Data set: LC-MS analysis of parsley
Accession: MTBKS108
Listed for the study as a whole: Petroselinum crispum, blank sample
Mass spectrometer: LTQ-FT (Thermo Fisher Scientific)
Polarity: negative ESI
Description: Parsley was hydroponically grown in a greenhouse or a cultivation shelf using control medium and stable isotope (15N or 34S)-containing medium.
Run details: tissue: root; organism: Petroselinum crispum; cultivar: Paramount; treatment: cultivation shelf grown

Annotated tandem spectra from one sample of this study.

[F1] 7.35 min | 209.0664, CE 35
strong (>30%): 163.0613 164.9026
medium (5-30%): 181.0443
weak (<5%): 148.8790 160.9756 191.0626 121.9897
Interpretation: Ion formula C7H13O7-; adduct and structure open. Confidence 0.99.
Fragment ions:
  163.0613 C6H11O5-

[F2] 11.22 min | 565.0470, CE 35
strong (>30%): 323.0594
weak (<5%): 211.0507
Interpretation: Best ion formula, uncertain: C15H23N2O17P2-. Confidence 0.78.
Fragment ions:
  323.0594 C6H15N2O13-
Candidates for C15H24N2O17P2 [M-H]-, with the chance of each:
  Uridine diphosphate glucose, O=c1nc(O)ccn1C1OC(COP(=O)(O)OP(=O)(O)OC2OC(CO)C(O)C(O)C2O)C(O)C1O (0.47)
  something else (0.53)

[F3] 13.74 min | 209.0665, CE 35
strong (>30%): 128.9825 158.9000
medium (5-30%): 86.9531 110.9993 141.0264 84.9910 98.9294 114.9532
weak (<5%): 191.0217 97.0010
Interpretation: Ion formula C7H13O7-; adduct and structure open. Confidence 0.91.
Fragment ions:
  128.9825 C4HO5-

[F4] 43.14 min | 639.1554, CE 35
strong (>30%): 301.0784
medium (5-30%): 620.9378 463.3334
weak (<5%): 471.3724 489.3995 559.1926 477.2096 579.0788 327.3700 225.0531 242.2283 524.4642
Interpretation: Ion formula C28H31O17-; adduct and structure open. Confidence 0.90.
Fragment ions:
  301.0784 C9H17O11-

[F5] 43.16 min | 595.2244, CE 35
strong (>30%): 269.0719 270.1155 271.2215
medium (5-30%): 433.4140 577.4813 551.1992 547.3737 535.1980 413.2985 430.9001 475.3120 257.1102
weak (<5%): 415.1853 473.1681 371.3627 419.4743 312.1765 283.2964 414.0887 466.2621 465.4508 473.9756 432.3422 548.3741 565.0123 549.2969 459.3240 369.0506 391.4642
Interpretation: Level 4: C33H34F3N2O3S-.
Fragment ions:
  551.1992 C31H30F3N2O2S-
  473.1681 C28H23F2N2O3-
  270.1155 C11H19F3NOS-

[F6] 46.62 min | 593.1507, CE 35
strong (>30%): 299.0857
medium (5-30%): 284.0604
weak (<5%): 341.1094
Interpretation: Ion formula C27H29O15-; adduct and structure open. Confidence 0.92.
Fragment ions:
  341.1094 C12H21O11-

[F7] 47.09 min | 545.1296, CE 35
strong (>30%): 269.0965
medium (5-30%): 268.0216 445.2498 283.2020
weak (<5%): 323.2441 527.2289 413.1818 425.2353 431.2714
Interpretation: Ion formula C26H25O13-; adduct and structure open. This ion alone may not settle the call. Confidence 0.90.
Fragment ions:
  269.0965 C20H13O-

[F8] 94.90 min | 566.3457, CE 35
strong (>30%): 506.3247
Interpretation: Ion formula C27H53NO9P-; adduct and structure open. Confidence 0.92.
Fragment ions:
  506.3247 C25H49NO7P-

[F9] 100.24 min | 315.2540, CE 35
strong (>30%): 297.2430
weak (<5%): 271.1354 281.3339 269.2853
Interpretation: C18H35O4-; most likely C18H36O4 as [M-H]-. No structure assigned. Class: Fatty Acyls. Confidence 0.95.
Fragment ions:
  297.2430 C18H33O3-
Candidates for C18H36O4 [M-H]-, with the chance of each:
  9,10-Dihydroxystearic acid, CCCCCCCCC(O)C(O)CCCCCCCC(=O)O (0.29)
  9,18-dihydroxyoctadecanoic acid, O=C(O)CCCCCCCC(O)CCCCCCCCCO (0.09)
  10,18-dihydroxyoctadecanoic acid, O=C(O)CCCCCCCCC(O)CCCCCCCCO (0.08)
  12,18-dihydroxyoctadecanoate, O=C(O)CCCCCCCCCCC(O)CCCCCCO (0.06)
  something else (0.48)

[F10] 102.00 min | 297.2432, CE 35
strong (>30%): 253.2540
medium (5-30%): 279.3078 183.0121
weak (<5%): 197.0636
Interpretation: C18H33O3-; most likely C18H34O3 as [M-H]-. No structure assigned. Confidence 0.95.
Fragment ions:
  253.2540 C17H33O-
Candidates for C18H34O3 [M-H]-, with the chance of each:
  10-Oxooctadecanoic acid, CCCCCCCCC(=O)CCCCCCCCC(=O)O (0.13)
  4-Oxooctadecanoic acid, CCCCCCCCCCCCCCC(=O)CCC(=O)O (0.05)
  3-oxooctadecanoic acid, CCCCCCCCCCCCCCCC(=O)CC(=O)O (0.04)
  12-Oxooctadecanoic acid, CCCCCCC(=O)CCCCCCCCCCC(=O)O (0.04)
  something else (0.74)
